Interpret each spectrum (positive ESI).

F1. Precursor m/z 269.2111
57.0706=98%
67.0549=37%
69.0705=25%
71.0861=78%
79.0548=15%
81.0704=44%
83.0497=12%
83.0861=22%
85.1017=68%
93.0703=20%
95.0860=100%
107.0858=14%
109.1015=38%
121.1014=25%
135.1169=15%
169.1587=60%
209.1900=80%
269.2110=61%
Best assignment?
Composition C16H29O3+; not identified further. tR 9.7 min.
Peak assignments: 57.0706 C4H9+; 67.0549 C5H7+; 69.0705 C5H9+; 71.0861 C5H11+; 79.0548 C6H7+; 81.0704 C6H9+; 83.0497 C5H7O+; 83.0861 C6H11+; 85.1017 C6H13+; 93.0703 C7H9+; 95.0860 C7H11+; 107.0858 C8H11+; 109.1015 C8H13+; 121.1014 C9H13+; 135.1169 C10H15+; 169.1587 C11H21O+; 209.1900 C14H25O+; 269.2110 C16H29O3+ precursor

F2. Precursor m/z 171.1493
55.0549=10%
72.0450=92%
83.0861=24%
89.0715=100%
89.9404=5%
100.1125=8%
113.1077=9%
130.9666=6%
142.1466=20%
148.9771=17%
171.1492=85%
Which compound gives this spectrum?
C9H19N2O+; most likely C9H18N2O as [M+H]+. No structure assigned. tR 9.3 min.
Peak assignments: 55.0549 C4H7+; 72.0450 C3H6NO+; 83.0861 C6H11+; 89.0715 C3H9N2O+; 100.1125 C6H14N+; 113.1077 C6H13N2+; 171.1492 C9H19N2O+ precursor
Possible structures for C9H18N2O [M+H]+ (probability): 0.37 3-Cyclohexyl-1,1-dimethylurea, CN(C)C(=O)NC1CCCCC1; 0.63 other

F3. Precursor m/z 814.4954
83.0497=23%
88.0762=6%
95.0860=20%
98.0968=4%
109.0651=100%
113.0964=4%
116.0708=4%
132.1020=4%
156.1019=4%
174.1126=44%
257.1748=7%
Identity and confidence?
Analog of Turimycin H-5 (COC1C(O)CC(=O)OC(C)CC=CC=CC(O)C(C)CC(CC=O)C1OC1OC(C)C(OC2CC(C)(O)C(OC(=O)CC(C)C)C(C)O2)C(N(C)C)C1O); mass difference +28.0313, +C2H4. So [M+H]+ of C42H71NO14. The scaffold is a hypothesis. tR 7.3 min.
Peak assignments: 83.0497 C5H7O+; 88.0762 C4H10NO+; 98.0968 C6H12N+; 109.0651 C7H9O+; 113.0964 C7H13O+; 116.0708 C5H10NO2+; 132.1020 C6H14NO2+; 156.1019 C8H14NO2+; 174.1126 C8H16NO3+; 257.1748 C14H25O4+

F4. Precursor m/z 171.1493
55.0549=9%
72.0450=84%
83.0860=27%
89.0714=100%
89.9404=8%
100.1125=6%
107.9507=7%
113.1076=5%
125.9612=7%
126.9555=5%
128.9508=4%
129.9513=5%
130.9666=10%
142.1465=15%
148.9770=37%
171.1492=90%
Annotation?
C9H19N2O+; most likely C9H18N2O as [M+H]+. No structure assigned. tR 8.1 min.
Peak assignments: 55.0549 C4H7+; 72.0450 C3H6NO+; 83.0860 C6H11+; 89.0714 C3H9N2O+; 100.1125 C6H14N+; 113.1076 C6H13N2+; 171.1492 C9H19N2O+ precursor
Possible structures for C9H18N2O [M+H]+ (probability): 0.36 3-Cyclohexyl-1,1-dimethylurea, CN(C)C(=O)NC1CCCCC1; 0.64 other

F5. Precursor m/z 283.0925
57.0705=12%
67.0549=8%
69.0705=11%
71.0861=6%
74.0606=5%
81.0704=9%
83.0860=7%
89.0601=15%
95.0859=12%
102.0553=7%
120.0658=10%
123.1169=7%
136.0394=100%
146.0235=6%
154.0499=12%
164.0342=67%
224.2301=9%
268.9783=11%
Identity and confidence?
C12H15N2O6+; most likely C12H14N2O6 as [M+H]+. No structure assigned. tR 9.7 min.
Peak assignments: 57.0705 C4H9+; 67.0549 C5H7+; 69.0705 C5H9+; 71.0861 C5H11+; 74.0606 C3H8NO+; 81.0704 C6H9+; 83.0860 C6H11+; 89.0601 C4H9O2+; 95.0859 C7H11+; 102.0553 C4H8NO2+; 120.0658 C4H10NO3+; 123.1169 C9H15+; 136.0394 C7H6NO2+; 154.0499 C7H8NO3+; 164.0342 C8H6NO3+
Possible structures for C12H14N2O6 [M+H]+ (probability): 0.53 N-(3-formamido-2-hydroxybenzoyl)-l-threonine, CC(O)C(NC(=O)c1cccc(NC=O)c1O)C(=O)O; 0.04 CC(OC(=O)c1cccc(NC=O)c1O)C(N)C(=O)O (in silico); 0.04 COC(=O)C(CO)NC(=O)c1cccc(NC=O)c1O; 0.39 other

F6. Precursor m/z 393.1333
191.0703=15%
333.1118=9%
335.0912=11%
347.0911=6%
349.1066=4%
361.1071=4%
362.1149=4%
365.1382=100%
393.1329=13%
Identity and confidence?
Neutral formula C23H22O7 ([M+H-H2O]+); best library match Tephrosin, SMILES O(C)c1cc2c(cc1OC)C1(O)C(=O)c3ccc4c(c3OC1CO2)C=CC(C)(C)O4. Could also be [IIN-based: Match] (C=C(C)C1Cc2c(ccc3c2OC2COc4cc(OC)c(OC)cc4C2(O)C3=O)O1). (Phenylpropanoids and polyketides > Isoflavonoids). tR 9.1 min.
Peak assignments: 191.0703 C11H11O3+; 333.1118 C21H17O4+; 335.0912 C20H15O5+; 347.0911 C21H15O5+; 349.1066 C21H17O5+; 361.1071 C22H17O5+; 365.1382 C22H21O5+; 393.1329 C23H21O6+ precursor

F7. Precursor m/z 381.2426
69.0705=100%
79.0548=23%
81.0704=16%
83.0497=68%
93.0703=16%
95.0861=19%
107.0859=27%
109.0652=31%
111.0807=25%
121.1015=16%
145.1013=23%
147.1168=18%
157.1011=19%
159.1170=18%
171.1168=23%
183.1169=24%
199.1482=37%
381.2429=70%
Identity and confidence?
Composition C25H33O3+; not identified further. tR 9.7 min.
Peak assignments: 69.0705 C5H9+; 79.0548 C6H7+; 81.0704 C6H9+; 83.0497 C5H7O+; 93.0703 C7H9+; 95.0861 C7H11+; 107.0859 C8H11+; 109.0652 C7H9O+; 111.0807 C7H11O+; 121.1015 C9H13+; 145.1013 C11H13+; 147.1168 C11H15+; 157.1011 C12H13+; 159.1170 C12H15+; 171.1168 C13H15+; 183.1169 C14H15+; 199.1482 C15H19+; 381.2429 C25H33O3+ precursor

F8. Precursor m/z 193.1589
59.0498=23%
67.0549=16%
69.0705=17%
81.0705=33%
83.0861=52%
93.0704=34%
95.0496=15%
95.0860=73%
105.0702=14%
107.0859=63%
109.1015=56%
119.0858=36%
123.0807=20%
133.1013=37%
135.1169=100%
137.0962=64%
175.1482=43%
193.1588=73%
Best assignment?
C13H21O+; most likely C13H20O as [M+H]+. No structure assigned. tR 9.9 min.
Peak assignments: 59.0498 C3H7O+; 67.0549 C5H7+; 69.0705 C5H9+; 81.0705 C6H9+; 83.0861 C6H11+; 93.0704 C7H9+; 95.0496 C6H7O+; 95.0860 C7H11+; 105.0702 C8H9+; 107.0859 C8H11+; 109.1015 C8H13+; 119.0858 C9H11+; 123.0807 C8H11O+; 133.1013 C10H13+; 135.1169 C10H15+; 137.0962 C9H13O+; 175.1482 C13H19+; 193.1588 C13H21O+ precursor
Possible structures for C13H20O [M+H]+ (probability): 0.29 beta-ionone, CC(=O)C=CC1=C(C)CCCC1(C)C; 0.04 2-methyl-3-(2,6,6-trimethylcyclohex-2-en-1-yl)prop-2-enal, CC(C=O)=CC1C(C)=CCCC1(C)C; 0.04 3a,6-dimethyl-6a-propan-2-yl-3,4-dihydro-1H-pentalen-2-one, CC1=CCC2(C)CC(=O)CC12C(C)C; 0.03 CC(C)=C1CCC2(C)CC(=O)CC12C; 0.60 other

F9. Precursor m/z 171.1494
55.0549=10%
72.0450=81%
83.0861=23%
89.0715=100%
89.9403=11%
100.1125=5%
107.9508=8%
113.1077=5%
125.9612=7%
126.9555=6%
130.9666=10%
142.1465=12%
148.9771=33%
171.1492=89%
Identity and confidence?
C9H19N2O+; most likely C9H18N2O as [M+H]+. No structure assigned. tR 8.4 min.
Peak assignments: 55.0549 C4H7+; 72.0450 C3H6NO+; 83.0861 C6H11+; 89.0715 C3H9N2O+; 100.1125 C6H14N+; 113.1077 C6H13N2+; 171.1492 C9H19N2O+ precursor
Possible structures for C9H18N2O [M+H]+ (probability): 0.28 3-Cyclohexyl-1,1-dimethylurea, CN(C)C(=O)NC1CCCCC1; 0.72 other

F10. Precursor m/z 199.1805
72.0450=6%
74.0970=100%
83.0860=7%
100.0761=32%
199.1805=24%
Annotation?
C11H23N2O+; most likely C11H22N2O as [M+H]+. No structure assigned. Likely class: Organic carbonic acids and derivatives. tR 9.6 min.
Peak assignments: 72.0450 C3H6NO+; 74.0970 C4H12N+; 83.0860 C6H11+; 100.0761 C5H10NO+; 199.1805 C11H23N2O+ precursor
Possible structures for C11H22N2O [M+H]+ (probability): 0.20 3-cyclohexyl-1,1-diethylurea, CCN(CC)C(=O)NC1CCCCC1; 0.80 other

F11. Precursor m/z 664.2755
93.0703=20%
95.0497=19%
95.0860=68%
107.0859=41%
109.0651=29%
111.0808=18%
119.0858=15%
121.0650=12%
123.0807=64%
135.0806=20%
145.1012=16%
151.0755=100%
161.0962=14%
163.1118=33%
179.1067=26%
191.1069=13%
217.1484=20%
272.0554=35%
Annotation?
Composition C36H42NO11+; not identified further. tR 9.8 min.
Peak assignments: 93.0703 C7H9+; 95.0497 C6H7O+; 95.0860 C7H11+; 107.0859 C8H11+; 109.0651 C7H9O+; 111.0808 C7H11O+; 119.0858 C9H11+; 121.0650 C8H9O+; 123.0807 C8H11O+; 135.0806 C9H11O+; 145.1012 C11H13+; 151.0755 C9H11O2+; 161.0962 C11H13O+; 163.1118 C11H15O+; 179.1067 C11H15O2+; 191.1069 C12H15O2+; 272.0554 C14H10NO5+

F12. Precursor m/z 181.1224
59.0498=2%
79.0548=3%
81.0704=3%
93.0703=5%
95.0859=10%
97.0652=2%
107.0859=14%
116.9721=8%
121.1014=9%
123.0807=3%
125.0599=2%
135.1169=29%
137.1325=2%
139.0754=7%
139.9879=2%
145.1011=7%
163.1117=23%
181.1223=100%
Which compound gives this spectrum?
Neutral formula C11H16O2 ([M+H]+); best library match Dihydroactinidiolide, SMILES CC1(C)CCCC2(C)OC(=O)C=C12. Class: Organoheterocyclic compounds > Benzofurans. tR 7.2 min.
Peak assignments: 59.0498 C3H7O+; 79.0548 C6H7+; 81.0704 C6H9+; 93.0703 C7H9+; 95.0859 C7H11+; 97.0652 C6H9O+; 107.0859 C8H11+; 121.1014 C9H13+; 123.0807 C8H11O+; 125.0599 C7H9O2+; 135.1169 C10H15+; 137.1325 C10H17+; 139.0754 C8H11O2+; 145.1011 C11H13+; 163.1117 C11H15O+; 181.1223 C11H17O2+ precursor

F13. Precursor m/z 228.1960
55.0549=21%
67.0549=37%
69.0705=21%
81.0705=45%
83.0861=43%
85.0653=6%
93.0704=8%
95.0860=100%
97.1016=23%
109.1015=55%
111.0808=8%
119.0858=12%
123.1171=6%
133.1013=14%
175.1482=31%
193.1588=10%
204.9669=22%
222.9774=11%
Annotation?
Composition C13H26NO2+; not identified further. Likely class: Fatty Acyls. tR 7.5 min.
Peak assignments: 55.0549 C4H7+; 67.0549 C5H7+; 69.0705 C5H9+; 81.0705 C6H9+; 83.0861 C6H11+; 85.0653 C5H9O+; 93.0704 C7H9+; 95.0860 C7H11+; 97.1016 C7H13+; 109.1015 C8H13+; 111.0808 C7H11O+; 119.0858 C9H11+; 123.1171 C9H15+; 133.1013 C10H13+; 175.1482 C13H19+; 193.1588 C13H21O+

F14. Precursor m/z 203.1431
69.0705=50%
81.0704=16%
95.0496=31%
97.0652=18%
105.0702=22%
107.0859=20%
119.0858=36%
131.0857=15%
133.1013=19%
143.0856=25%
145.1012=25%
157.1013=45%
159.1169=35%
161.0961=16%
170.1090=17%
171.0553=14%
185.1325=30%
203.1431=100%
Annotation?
Composition C14H19O+; not identified further. tR 9.7 min.
Peak assignments: 69.0705 C5H9+; 81.0704 C6H9+; 95.0496 C6H7O+; 97.0652 C6H9O+; 105.0702 C8H9+; 107.0859 C8H11+; 119.0858 C9H11+; 131.0857 C10H11+; 133.1013 C10H13+; 143.0856 C11H11+; 145.1012 C11H13+; 157.1013 C12H13+; 159.1169 C12H15+; 161.0961 C11H13O+; 170.1090 C13H14+•; 185.1325 C14H17+; 203.1431 C14H19O+ precursor

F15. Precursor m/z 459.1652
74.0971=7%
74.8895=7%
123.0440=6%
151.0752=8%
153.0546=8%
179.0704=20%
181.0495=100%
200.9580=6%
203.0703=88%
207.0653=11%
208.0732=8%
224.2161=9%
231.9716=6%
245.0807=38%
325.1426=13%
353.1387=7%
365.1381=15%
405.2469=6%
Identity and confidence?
Tentative composition C24H27O9+. tR 7.3 min.
Peak assignments: 123.0440 C7H7O2+; 151.0752 C9H11O2+; 153.0546 C8H9O3+; 179.0704 C10H11O3+; 181.0495 C9H9O4+; 203.0703 C12H11O3+; 207.0653 C11H11O4+; 245.0807 C14H13O4+; 353.1387 C21H21O5+; 365.1381 C22H21O5+

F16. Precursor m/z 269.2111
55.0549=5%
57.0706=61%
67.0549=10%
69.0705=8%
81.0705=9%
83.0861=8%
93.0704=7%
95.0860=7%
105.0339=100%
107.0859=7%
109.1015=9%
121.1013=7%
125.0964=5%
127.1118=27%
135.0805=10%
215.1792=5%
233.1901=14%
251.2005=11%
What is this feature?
Composition C16H29O3+; not identified further. tR 8.7 min.
Peak assignments: 55.0549 C4H7+; 57.0706 C4H9+; 67.0549 C5H7+; 69.0705 C5H9+; 81.0705 C6H9+; 83.0861 C6H11+; 93.0704 C7H9+; 95.0860 C7H11+; 105.0339 C7H5O+; 107.0859 C8H11+; 109.1015 C8H13+; 121.1013 C9H13+; 125.0964 C8H13O+; 127.1118 C8H15O+; 135.0805 C9H11O+; 215.1792 C16H23+; 233.1901 C16H25O+; 251.2005 C16H27O2+

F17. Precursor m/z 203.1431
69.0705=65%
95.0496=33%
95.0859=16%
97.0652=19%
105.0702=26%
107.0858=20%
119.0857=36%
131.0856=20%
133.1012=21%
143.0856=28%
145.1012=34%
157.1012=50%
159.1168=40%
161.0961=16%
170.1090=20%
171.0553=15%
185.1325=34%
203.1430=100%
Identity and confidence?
Composition C14H19O+; not identified further. tR 9.6 min.
Peak assignments: 69.0705 C5H9+; 95.0496 C6H7O+; 95.0859 C7H11+; 97.0652 C6H9O+; 105.0702 C8H9+; 107.0858 C8H11+; 119.0857 C9H11+; 131.0856 C10H11+; 133.1012 C10H13+; 143.0856 C11H11+; 145.1012 C11H13+; 157.1012 C12H13+; 159.1168 C12H15+; 161.0961 C11H13O+; 170.1090 C13H14+•; 185.1325 C14H17+; 203.1430 C14H19O+ precursor

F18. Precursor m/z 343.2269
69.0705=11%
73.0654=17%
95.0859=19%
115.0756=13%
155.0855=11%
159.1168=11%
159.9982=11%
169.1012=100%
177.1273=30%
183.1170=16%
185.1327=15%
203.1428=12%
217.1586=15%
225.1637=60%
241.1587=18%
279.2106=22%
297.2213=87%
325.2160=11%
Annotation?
Composition C22H31O3+; not identified further. tR 8.1 min.
Peak assignments: 69.0705 C5H9+; 73.0654 C4H9O+; 95.0859 C7H11+; 115.0756 C6H11O2+; 155.0855 C12H11+; 159.1168 C12H15+; 169.1012 C13H13+; 177.1273 C12H17O+; 183.1170 C14H15+; 185.1327 C14H17+; 203.1428 C14H19O+; 217.1586 C15H21O+; 225.1637 C17H21+; 241.1587 C17H21O+; 279.2106 C21H27+; 297.2213 C21H29O+; 325.2160 C22H29O2+

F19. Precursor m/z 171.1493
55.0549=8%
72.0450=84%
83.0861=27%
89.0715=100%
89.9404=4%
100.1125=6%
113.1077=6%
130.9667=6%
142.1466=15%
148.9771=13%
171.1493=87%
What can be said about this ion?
C9H19N2O+; most likely C9H18N2O as [M+H]+. No structure assigned. tR 9.4 min.
Peak assignments: 55.0549 C4H7+; 72.0450 C3H6NO+; 83.0861 C6H11+; 89.0715 C3H9N2O+; 100.1125 C6H14N+; 113.1077 C6H13N2+; 171.1493 C9H19N2O+ precursor
Possible structures for C9H18N2O [M+H]+ (probability): 0.37 3-Cyclohexyl-1,1-dimethylurea, CN(C)C(=O)NC1CCCCC1; 0.63 other

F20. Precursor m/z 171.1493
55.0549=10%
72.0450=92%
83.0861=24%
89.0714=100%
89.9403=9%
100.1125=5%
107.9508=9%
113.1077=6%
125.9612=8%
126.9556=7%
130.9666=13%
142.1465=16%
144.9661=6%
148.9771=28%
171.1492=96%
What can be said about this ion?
C9H19N2O+; most likely C9H18N2O as [M+H]+. No structure assigned. tR 8.6 min.
Peak assignments: 55.0549 C4H7+; 72.0450 C3H6NO+; 83.0861 C6H11+; 89.0714 C3H9N2O+; 100.1125 C6H14N+; 113.1077 C6H13N2+; 171.1492 C9H19N2O+ precursor
Possible structures for C9H18N2O [M+H]+ (probability): 0.37 3-Cyclohexyl-1,1-dimethylurea, CN(C)C(=O)NC1CCCCC1; 0.63 other

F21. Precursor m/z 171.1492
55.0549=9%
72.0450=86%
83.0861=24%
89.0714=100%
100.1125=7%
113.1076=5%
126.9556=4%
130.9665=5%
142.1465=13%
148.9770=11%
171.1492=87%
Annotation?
C9H19N2O+; most likely C9H18N2O as [M+H]+. No structure assigned. tR 9.5 min.
Peak assignments: 55.0549 C4H7+; 72.0450 C3H6NO+; 83.0861 C6H11+; 89.0714 C3H9N2O+; 100.1125 C6H14N+; 113.1076 C6H13N2+; 171.1492 C9H19N2O+ precursor
Possible structures for C9H18N2O [M+H]+ (probability): 0.37 3-Cyclohexyl-1,1-dimethylurea, CN(C)C(=O)NC1CCCCC1; 0.63 other

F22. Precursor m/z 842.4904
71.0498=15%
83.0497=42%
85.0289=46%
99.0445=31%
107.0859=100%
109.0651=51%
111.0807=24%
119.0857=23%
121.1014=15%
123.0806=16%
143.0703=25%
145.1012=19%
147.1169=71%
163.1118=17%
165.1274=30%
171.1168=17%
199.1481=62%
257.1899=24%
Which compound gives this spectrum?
C43H72NO15+; most likely C43H68O15 as [M+NH4]+. No structure assigned. tR 7.5 min.
Peak assignments: 71.0498 C4H7O+; 83.0497 C5H7O+; 85.0289 C4H5O2+; 99.0445 C5H7O2+; 107.0859 C8H11+; 109.0651 C7H9O+; 111.0807 C7H11O+; 119.0857 C9H11+; 121.1014 C9H13+; 123.0806 C8H11O+; 143.0703 C7H11O3+; 145.1012 C11H13+; 147.1169 C11H15+; 163.1118 C11H15O+; 165.1274 C11H17O+; 171.1168 C13H15+; 199.1481 C15H19+; 257.1899 C18H25O+
Possible structures for C43H68O15 [M+NH4]+ (probability): 0.14 CCC1C=C(C)C(O)CC=CC=C(COC2OC(C)C(O)C(O)C2OC)C(=O)OC(C(C)O)CC=C(C)C=C(C)C1OC1OC(C)(C)C(OC(=O)C(C)C)C(O)C1O; 0.86 other

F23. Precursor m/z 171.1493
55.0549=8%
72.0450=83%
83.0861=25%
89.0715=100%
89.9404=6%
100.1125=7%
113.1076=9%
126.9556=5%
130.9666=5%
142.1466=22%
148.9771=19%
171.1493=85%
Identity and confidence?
C9H19N2O+; most likely C9H18N2O as [M+H]+. No structure assigned. tR 9.2 min.
Peak assignments: 55.0549 C4H7+; 72.0450 C3H6NO+; 83.0861 C6H11+; 89.0715 C3H9N2O+; 100.1125 C6H14N+; 113.1076 C6H13N2+; 171.1493 C9H19N2O+ precursor
Possible structures for C9H18N2O [M+H]+ (probability): 0.37 3-Cyclohexyl-1,1-dimethylurea, CN(C)C(=O)NC1CCCCC1; 0.63 other

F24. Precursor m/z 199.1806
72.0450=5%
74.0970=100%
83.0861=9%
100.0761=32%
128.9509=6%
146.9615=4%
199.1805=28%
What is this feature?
C11H23N2O+; most likely C11H22N2O as [M+H]+. No structure assigned. Likely class: Organic carbonic acids and derivatives. tR 9.5 min.
Peak assignments: 72.0450 C3H6NO+; 74.0970 C4H12N+; 83.0861 C6H11+; 100.0761 C5H10NO+; 199.1805 C11H23N2O+ precursor
Possible structures for C11H22N2O [M+H]+ (probability): 0.45 3-cyclohexyl-1,1-diethylurea, CCN(CC)C(=O)NC1CCCCC1; 0.55 other

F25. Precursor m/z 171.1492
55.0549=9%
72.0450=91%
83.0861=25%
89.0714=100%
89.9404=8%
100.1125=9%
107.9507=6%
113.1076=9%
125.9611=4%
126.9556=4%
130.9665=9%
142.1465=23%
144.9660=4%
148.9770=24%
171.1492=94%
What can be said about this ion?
C9H19N2O+; most likely C9H18N2O as [M+H]+. No structure assigned. tR 9.1 min.
Peak assignments: 55.0549 C4H7+; 72.0450 C3H6NO+; 83.0861 C6H11+; 89.0714 C3H9N2O+; 100.1125 C6H14N+; 113.1076 C6H13N2+; 171.1492 C9H19N2O+ precursor
Possible structures for C9H18N2O [M+H]+ (probability): 0.37 3-Cyclohexyl-1,1-dimethylurea, CN(C)C(=O)NC1CCCCC1; 0.63 other

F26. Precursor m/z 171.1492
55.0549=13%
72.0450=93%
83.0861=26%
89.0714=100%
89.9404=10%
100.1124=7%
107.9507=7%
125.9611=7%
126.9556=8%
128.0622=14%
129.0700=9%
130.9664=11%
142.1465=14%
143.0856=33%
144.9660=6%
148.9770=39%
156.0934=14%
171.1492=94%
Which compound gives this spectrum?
C9H19N2O+; most likely C9H18N2O as [M+H]+. No structure assigned. tR 7.9 min.
Peak assignments: 55.0549 C4H7+; 72.0450 C3H6NO+; 83.0861 C6H11+; 89.0714 C3H9N2O+; 100.1124 C6H14N+; 171.1492 C9H19N2O+ precursor
Possible structures for C9H18N2O [M+H]+ (probability): 0.43 3-Cyclohexyl-1,1-dimethylurea, CN(C)C(=O)NC1CCCCC1; 0.57 other

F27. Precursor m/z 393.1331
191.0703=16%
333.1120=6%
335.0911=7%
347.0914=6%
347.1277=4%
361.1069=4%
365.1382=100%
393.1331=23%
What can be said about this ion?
Putatively Tephrosin (C23H22O7, [M+H-H2O]+): COc1cc2c(cc1OC)C1(O)C(=O)c3ccc4c(c3OC1CO2)C=CC(C)(C)O4 Could also be Sarcolobine (COc1cc2c(cc1OC)C1(O)C(=O)c3ccc4c(c3OC1CO2)C1C(O4)C1(C)C). Class: Phenylpropanoids and polyketides / Isoflavonoids. tR 9.3 min.
Peak assignments: 191.0703 C11H11O3+; 333.1120 C21H17O4+; 335.0911 C20H15O5+; 347.0914 C21H15O5+; 347.1277 C22H19O4+; 361.1069 C22H17O5+; 365.1382 C22H21O5+; 393.1331 C23H21O6+ precursor

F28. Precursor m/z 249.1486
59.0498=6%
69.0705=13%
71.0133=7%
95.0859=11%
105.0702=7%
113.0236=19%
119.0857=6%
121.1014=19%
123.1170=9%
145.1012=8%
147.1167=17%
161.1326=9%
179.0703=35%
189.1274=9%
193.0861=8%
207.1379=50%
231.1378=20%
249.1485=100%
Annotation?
Composition C15H21O3+; not identified further. tR 8.2 min.
Peak assignments: 59.0498 C3H7O+; 69.0705 C5H9+; 71.0133 C3H3O2+; 95.0859 C7H11+; 105.0702 C8H9+; 113.0236 C5H5O3+; 119.0857 C9H11+; 121.1014 C9H13+; 123.1170 C9H15+; 145.1012 C11H13+; 147.1167 C11H15+; 161.1326 C12H17+; 179.0703 C10H11O3+; 189.1274 C13H17O+; 193.0861 C11H13O3+; 207.1379 C13H19O2+; 231.1378 C15H19O2+; 249.1485 C15H21O3+ precursor

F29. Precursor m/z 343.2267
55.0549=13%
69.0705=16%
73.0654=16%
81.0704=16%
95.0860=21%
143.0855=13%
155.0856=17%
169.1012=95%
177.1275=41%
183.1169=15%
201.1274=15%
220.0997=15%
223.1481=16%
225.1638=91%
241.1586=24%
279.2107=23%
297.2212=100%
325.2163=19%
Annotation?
Composition C22H31O3+; not identified further. tR 9.6 min.
Peak assignments: 55.0549 C4H7+; 69.0705 C5H9+; 73.0654 C4H9O+; 81.0704 C6H9+; 95.0860 C7H11+; 143.0855 C11H11+; 155.0856 C12H11+; 169.1012 C13H13+; 177.1275 C12H17O+; 183.1169 C14H15+; 201.1274 C14H17O+; 223.1481 C17H19+; 225.1638 C17H21+; 241.1586 C17H21O+; 279.2107 C21H27+; 297.2212 C21H29O+; 325.2163 C22H29O2+

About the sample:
Instrument: Q Exactive HF
Preparation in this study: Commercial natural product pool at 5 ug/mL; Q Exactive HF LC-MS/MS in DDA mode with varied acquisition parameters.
Dose: 5 ug/mL
Material: commercial natural products pool
Method: DDA, MS2 resolution 60K
Study: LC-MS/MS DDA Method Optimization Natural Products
Tags: Natural compounds, Parameters, DDA
